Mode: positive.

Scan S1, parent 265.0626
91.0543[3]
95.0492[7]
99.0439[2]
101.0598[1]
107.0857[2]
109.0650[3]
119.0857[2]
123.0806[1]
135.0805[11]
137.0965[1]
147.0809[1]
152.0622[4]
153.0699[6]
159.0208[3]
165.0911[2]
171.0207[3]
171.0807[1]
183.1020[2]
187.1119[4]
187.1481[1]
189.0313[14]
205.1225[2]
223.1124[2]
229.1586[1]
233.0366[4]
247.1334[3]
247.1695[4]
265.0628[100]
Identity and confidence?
C13H14O4P+; most likely C13H13O4P as [M+H]+. No structure assigned. Estimated probability 0.99. Elutes at 555 s.
Structure candidates for C13H13O4P [M+H]+, most likely first: methyl diphenyl phosphate, COP(=O)(Oc1ccccc1)Oc1ccccc1: 29%; other: 71%
Peaks: 91.0543 C7H7+; 95.0492 C6H7O+; 107.0857 C8H11+; 109.0650 C7H9O+; 119.0857 C9H11+; 123.0806 C8H11O+; 135.0805 C9H11O+; 147.0809 C10H11O+; 152.0622 C12H8+•; 153.0699 C12H9+; 159.0208 C6H8O3P+; 171.0207 C7H8O3P+; 171.0807 C12H11O+; 189.0313 C7H10O4P+; 233.0366 C12H10O3P+; 265.0628 precursor

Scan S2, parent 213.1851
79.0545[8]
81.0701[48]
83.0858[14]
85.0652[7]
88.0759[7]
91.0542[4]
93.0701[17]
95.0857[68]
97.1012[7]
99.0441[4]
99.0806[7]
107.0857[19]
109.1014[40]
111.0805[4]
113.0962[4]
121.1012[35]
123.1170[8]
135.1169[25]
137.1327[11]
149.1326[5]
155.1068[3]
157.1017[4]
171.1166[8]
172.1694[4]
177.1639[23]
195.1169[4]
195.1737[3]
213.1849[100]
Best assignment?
The ion is C13H25O2+. Estimated probability 1.00. Elutes at 577 s.
Peaks: 79.0545 C6H7+; 81.0701 C6H9+; 83.0858 C6H11+; 85.0652 C5H9O+; 91.0542 C7H7+; 93.0701 C7H9+; 95.0857 C7H11+; 97.1012 C7H13+; 99.0441 C5H7O2+; 99.0806 C6H11O+; 107.0857 C8H11+; 109.1014 C8H13+; 111.0805 C7H11O+; 113.0962 C7H13O+; 123.1170 C9H15+; 135.1169 C10H15+; 137.1327 C10H17+; 149.1326 C11H17+; 155.1068 C9H15O2+; 177.1639 C13H21+; 195.1737 C13H23O+; 213.1849 precursor

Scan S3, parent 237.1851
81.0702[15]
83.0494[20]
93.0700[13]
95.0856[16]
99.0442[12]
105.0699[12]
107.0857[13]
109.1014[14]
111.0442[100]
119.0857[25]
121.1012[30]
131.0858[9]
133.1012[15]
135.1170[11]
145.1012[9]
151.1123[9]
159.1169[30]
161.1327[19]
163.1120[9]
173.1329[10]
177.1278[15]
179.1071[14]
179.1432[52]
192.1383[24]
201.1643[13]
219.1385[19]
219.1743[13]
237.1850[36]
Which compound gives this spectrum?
The ion is C15H25O2+. Estimated probability 1.00. Elutes at 526 s.
Peaks: 81.0702 C6H9+; 83.0494 C5H7O+; 93.0700 C7H9+; 95.0856 C7H11+; 99.0442 C5H7O2+; 105.0699 C8H9+; 107.0857 C8H11+; 109.1014 C8H13+; 111.0442 C6H7O2+; 119.0857 C9H11+; 121.1012 C9H13+; 133.1012 C10H13+; 135.1170 C10H15+; 151.1123 C10H15O+; 159.1169 C12H15+; 161.1327 C12H17+; 163.1120 C11H15O+; 173.1329 C13H17+; 177.1278 C12H17O+; 179.1071 C11H15O2+; 179.1432 C12H19O+; 201.1643 C15H21+; 219.1743 C15H23O+; 237.1850 precursor

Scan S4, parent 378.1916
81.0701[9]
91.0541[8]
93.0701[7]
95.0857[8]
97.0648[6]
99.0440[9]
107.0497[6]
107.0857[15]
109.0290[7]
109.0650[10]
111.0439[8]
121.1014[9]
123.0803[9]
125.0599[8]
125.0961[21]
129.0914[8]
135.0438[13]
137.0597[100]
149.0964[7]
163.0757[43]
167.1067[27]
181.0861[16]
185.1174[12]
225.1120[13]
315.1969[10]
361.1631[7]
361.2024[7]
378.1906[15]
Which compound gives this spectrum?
C20H28NO6+; most likely C20H24O6 as [M+NH4]+. No structure assigned. Estimated probability 1.00. Elutes at 559 s.
Structure candidates for C20H24O6 [M+NH4]+, most likely first: Dibenzo-18-crown-6, c1ccc2c(c1)OCCOCCOc1ccccc1OCCOCCO2: 49%; c1ccc2c(c1)OCCOCCOCCOc1ccccc1OCCO2: 19%; OCC1COc2ccccc2OCCOCCOc2ccccc2OC1: 4%; c1cc2cc(c1)OCCOCCOc1cccc(c1)OCCOCCO2: 4%; CC1Oc2ccccc2OCCOCCOc2ccccc2OCC1O: 4%; other: 20%
Peaks: 81.0701 C6H9+; 91.0541 C7H7+; 93.0701 C7H9+; 95.0857 C7H11+; 97.0648 C6H9O+; 99.0440 C5H7O2+; 107.0497 C7H7O+; 107.0857 C8H11+; 109.0290 C6H5O2+; 109.0650 C7H9O+; 111.0439 C6H7O2+; 121.1014 C9H13+; 123.0803 C8H11O+; 125.0599 C7H9O2+; 125.0961 C8H13O+; 129.0914 C7H13O2+; 135.0438 C8H7O2+; 137.0597 C8H9O2+; 149.0964 C10H13O+; 163.0757 C10H11O2+; 167.1067 C10H15O2+; 181.0861 C10H13O3+; 185.1174 C10H17O3+; 225.1120 C12H17O4+; 378.1906 precursor

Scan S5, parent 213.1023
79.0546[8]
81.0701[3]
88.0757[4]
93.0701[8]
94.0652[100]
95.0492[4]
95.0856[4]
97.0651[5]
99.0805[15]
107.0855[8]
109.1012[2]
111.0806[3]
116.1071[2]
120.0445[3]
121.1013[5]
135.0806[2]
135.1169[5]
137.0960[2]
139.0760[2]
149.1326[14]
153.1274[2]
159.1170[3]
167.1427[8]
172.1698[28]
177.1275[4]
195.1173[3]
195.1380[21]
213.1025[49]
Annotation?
C13H12N2O, seen as [M+H]+; assigned to 1,3-Diphenylurea, O=C(Nc1ccccc1)Nc1ccccc1. Class: Benzene and substituted derivatives. Estimated probability 0.99. Elutes at 508 s.
Structure candidates for C13H12N2O [M+H]+, most likely first: 1,3-Diphenylurea, O=C(Nc1ccccc1)Nc1ccccc1: 99%; other: 1%
Peaks: 79.0546 C6H7+; 93.0701 C7H9+; 94.0652 C6H8N+; 95.0492 C6H7O+; 97.0651 C6H9O+; 213.1025 precursor

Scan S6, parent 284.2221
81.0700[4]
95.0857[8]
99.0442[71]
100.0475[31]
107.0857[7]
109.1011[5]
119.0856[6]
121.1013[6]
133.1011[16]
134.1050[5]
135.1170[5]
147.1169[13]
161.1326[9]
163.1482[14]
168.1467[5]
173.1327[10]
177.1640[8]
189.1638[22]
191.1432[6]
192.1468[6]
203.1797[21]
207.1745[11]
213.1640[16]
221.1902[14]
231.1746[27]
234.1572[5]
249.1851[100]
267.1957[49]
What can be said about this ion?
The ion is C16H30NO3+. Estimated probability 1.00. Elutes at 499 s.
Peaks: 81.0700 C6H9+; 95.0857 C7H11+; 99.0442 C5H7O2+; 107.0857 C8H11+; 109.1011 C8H13+; 119.0856 C9H11+; 121.1013 C9H13+; 133.1011 C10H13+; 135.1170 C10H15+; 147.1169 C11H15+; 163.1482 C12H19+; 173.1327 C13H17+; 177.1640 C13H21+; 189.1638 C14H21+; 191.1432 C13H19O+; 203.1797 C15H23+; 207.1745 C14H23O+; 213.1640 C16H21+; 221.1902 C15H25O+; 231.1746 C16H23O+; 249.1851 C16H25O2+; 267.1957 C16H27O3+

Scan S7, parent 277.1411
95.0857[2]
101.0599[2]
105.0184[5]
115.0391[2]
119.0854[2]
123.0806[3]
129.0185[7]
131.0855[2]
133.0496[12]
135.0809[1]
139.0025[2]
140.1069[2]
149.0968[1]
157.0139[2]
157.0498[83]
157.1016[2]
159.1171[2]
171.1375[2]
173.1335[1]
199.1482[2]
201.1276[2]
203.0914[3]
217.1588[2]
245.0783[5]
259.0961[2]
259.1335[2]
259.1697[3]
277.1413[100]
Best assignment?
The ion is C14H22NaO4+. This ion alone may not settle the call. Estimated probability 0.94. Elutes at 429 s.
Peaks: 105.0184 C3H5O4+; 129.0185 C5H5O4+; 133.0496 C5H9O4+; 157.0498 C7H9O4+; 277.1413 precursor

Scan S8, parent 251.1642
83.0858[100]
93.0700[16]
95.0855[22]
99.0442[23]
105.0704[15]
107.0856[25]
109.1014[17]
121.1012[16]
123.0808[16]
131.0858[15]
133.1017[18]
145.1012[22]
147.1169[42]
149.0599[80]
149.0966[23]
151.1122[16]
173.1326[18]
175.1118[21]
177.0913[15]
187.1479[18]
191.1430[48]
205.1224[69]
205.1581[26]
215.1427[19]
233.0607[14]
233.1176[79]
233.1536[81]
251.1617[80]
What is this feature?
Unknown. Elutes at 490 s.

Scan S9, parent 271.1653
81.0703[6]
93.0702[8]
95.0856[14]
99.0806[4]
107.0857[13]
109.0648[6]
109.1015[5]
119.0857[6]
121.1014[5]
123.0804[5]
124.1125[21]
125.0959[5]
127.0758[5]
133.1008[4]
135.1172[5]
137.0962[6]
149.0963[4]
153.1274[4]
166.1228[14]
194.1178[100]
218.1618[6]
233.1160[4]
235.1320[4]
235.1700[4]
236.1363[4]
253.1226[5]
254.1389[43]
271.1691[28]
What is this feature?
C13H23N2O4+; most likely C13H19NO4 as [M+NH4]+. No structure assigned. Estimated probability 0.86. Elutes at 446 s.
Peaks: 81.0703 C6H9+; 93.0702 C7H9+; 95.0856 C7H11+; 99.0806 C6H11O+; 107.0857 C8H11+; 109.0648 C7H9O+; 109.1015 C8H13+; 119.0857 C9H11+; 121.1014 C9H13+; 123.0804 C8H11O+; 124.1125 C8H14N+; 125.0959 C8H13O+; 127.0758 C7H11O2+; 135.1172 C10H15+; 137.0962 C9H13O+; 149.0963 C10H13O+; 153.1274 C10H17O+; 166.1228 C10H16NO+; 194.1178 C11H16NO2+; 254.1389 C13H20NO4+

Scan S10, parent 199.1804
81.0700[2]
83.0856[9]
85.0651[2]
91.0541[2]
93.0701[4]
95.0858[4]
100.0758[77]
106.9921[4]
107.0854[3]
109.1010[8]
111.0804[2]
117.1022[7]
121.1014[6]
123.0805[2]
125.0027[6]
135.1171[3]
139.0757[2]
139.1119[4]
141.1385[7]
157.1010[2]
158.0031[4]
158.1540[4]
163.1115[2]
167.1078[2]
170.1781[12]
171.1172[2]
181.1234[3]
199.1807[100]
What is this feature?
C11H23N2O+; most likely C11H22N2O as [M+H]+. No structure assigned. Estimated probability 0.94. Elutes at 459 s.
Peaks: 83.0856 C6H11+; 93.0701 C7H9+; 95.0858 C7H11+; 100.0758 C5H10NO+; 109.1010 C8H13+; 117.1022 C5H13N2O+; 121.1014 C9H13+; 139.1119 C9H15O+; 141.1385 C8H17N2+; 158.1540 C9H20NO+; 199.1807 precursor

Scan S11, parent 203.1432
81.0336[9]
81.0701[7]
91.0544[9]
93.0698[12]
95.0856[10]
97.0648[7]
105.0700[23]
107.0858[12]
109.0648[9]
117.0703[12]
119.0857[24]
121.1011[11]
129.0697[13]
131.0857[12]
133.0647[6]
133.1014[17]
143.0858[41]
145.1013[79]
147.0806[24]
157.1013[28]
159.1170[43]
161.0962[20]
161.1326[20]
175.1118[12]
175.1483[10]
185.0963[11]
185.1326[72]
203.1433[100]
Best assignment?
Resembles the [M+H-H2O]+ spectrum of parthenolide (C=C1C(=O)OC2C1CCC(C)=CCCC1(C)OC21, m/z 231.1380); the precursor differs by -CO. That gives C14H19O+. The formula is firmer than the structure. Elutes at 540 s.
Peaks: 81.0336 C5H5O+; 81.0701 C6H9+; 91.0544 C7H7+; 93.0698 C7H9+; 95.0856 C7H11+; 105.0700 C8H9+; 107.0858 C8H11+; 109.0648 C7H9O+; 117.0703 C9H9+; 119.0857 C9H11+; 121.1011 C9H13+; 129.0697 C10H9+; 131.0857 C10H11+; 133.0647 C9H9O+; 133.1014 C10H13+; 143.0858 C11H11+; 145.1013 C11H13+; 147.0806 C10H11O+; 157.1013 C12H13+; 159.1170 C12H15+; 161.0962 C11H13O+; 161.1326 C12H17+; 175.1118 C12H15O+; 175.1483 C13H19+; 185.1326 C14H17+; 203.1433 precursor

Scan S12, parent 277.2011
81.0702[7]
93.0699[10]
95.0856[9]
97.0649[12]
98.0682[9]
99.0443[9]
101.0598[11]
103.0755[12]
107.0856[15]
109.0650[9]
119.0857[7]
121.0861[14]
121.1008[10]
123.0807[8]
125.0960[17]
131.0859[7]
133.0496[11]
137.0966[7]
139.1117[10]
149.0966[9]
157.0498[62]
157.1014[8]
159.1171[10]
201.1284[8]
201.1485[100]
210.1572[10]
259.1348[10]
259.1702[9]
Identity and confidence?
C14H29O5+; most likely C14H28O5 as [M+H]+. No structure assigned. Estimated probability 0.97. Elutes at 439 s.
Structure candidates for C14H28O5 [M+H]+, most likely first: COCCOCCOC(=O)CCCCCCCCO (in silico): 13%; other: 87%
Peaks: 81.0702 C6H9+; 93.0699 C7H9+; 95.0856 C7H11+; 97.0649 C6H9O+; 99.0443 C5H7O2+; 101.0598 C5H9O2+; 103.0755 C5H11O2+; 107.0856 C8H11+; 109.0650 C7H9O+; 119.0857 C9H11+; 121.0861 C5H13O3+; 121.1008 C9H13+; 123.0807 C8H11O+; 125.0960 C8H13O+; 131.0859 C10H11+; 133.0496 C5H9O4+; 137.0966 C9H13O+; 139.1117 C9H15O+; 149.0966 C10H13O+; 159.1171 C12H15+; 201.1485 C11H21O3+

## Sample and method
Source given for the study: environmental samples
MS platform: Q Exactive
Run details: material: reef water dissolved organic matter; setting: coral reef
Data set: Moorea2021 Diel PearlJam Recharge
